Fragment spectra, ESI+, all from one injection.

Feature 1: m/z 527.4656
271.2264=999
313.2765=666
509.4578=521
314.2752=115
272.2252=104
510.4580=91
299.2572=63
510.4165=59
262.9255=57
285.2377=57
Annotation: Best ion formula, uncertain: C32H63O5+. Observed at 8.7 min.

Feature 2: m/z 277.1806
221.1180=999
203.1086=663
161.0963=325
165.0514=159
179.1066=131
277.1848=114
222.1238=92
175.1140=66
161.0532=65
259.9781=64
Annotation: The ion is C17H25O3+. Confidence 1.00. Observed at 6.0 min.
Candidates for C17H24O3 [M+H]+, with the chance of each: 10% CC(C)(C)C1=CC(=CC(=O)CO)C=C(C(C)(C)C)C1=O; 90% something else

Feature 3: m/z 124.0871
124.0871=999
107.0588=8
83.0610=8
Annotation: The ion is C6H10N3+. Confidence 0.99. Observed at 9.9 min.

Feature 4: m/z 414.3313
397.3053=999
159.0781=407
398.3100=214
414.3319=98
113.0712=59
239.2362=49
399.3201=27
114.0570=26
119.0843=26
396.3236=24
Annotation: C22H44N3O4+; most likely C22H43N3O4 as [M+H]+. No structure assigned. Confidence 0.96. Observed at 6.2 min.
Candidates for C22H43N3O4 [M+H]+, with the chance of each: 17% Citrulline-C16:0, CCCCCCCCCCCCCCCC(=O)NC(CCCNC(N)=O)C(=O)O (in silico); 83% something else

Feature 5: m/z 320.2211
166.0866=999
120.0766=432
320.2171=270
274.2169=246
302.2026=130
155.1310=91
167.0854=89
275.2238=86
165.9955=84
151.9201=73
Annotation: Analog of nateglinide (CC(C)C1CCC(C(=O)NC(Cc2ccccc2)C(=O)O)CC1); mass difference +2.0157, +H2. So [M+H]+ of C19H29NO3. Treat the relationship as a lead only. Observed at 5.7 min.

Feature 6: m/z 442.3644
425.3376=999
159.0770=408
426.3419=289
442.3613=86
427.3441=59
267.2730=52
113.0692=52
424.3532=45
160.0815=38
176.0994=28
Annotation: C24H48N3O4+; most likely C24H47N3O4 as [M+H]+. No structure assigned. Confidence 0.96. Observed at 6.8 min.
Candidates for C24H47N3O4 [M+H]+, with the chance of each: 15% 5-(carbamoylamino)-2-(octadecanoylamino)pentanoic acid, CCCCCCCCCCCCCCCCCC(=O)NC(CCCNC(N)=O)C(=O)O (in silico); 85% something else

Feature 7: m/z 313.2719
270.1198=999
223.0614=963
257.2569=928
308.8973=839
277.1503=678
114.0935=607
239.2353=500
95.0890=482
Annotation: Not annotated. Observed at 8.7 min.

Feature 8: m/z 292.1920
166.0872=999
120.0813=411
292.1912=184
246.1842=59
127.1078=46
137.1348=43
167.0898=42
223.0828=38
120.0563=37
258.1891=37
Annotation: C17H26NO3+; most likely C17H25NO3 as [M+H]+. No structure assigned. Confidence 0.96. Observed at 5.1 min.
Candidates for C17H25NO3 [M+H]+, with the chance of each: 19% Phe-C8:0, CCCCCCCC(=O)NC(Cc1ccccc1)C(=O)O; 81% something else

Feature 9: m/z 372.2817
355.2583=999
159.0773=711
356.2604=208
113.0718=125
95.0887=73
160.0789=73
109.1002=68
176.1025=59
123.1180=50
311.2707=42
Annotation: C19H38N3O4+; most likely C19H37N3O4 as [M+H]+. No structure assigned. Confidence 0.95. Observed at 5.1 min.

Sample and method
Organism or sample type: Staphylococcus epidermidis
Acquired on: maXis
Study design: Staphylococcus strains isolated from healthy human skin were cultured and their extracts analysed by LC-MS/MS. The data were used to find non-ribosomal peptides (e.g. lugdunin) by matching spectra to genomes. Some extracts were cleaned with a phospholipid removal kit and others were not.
Material: bacterial culture supernatant extract
Extract: methanol
Setting: healthy human skin isolate
Medium: Tryptic Soy Broth
Dataset: Staphylococcus healthy skin isolates
MassIVE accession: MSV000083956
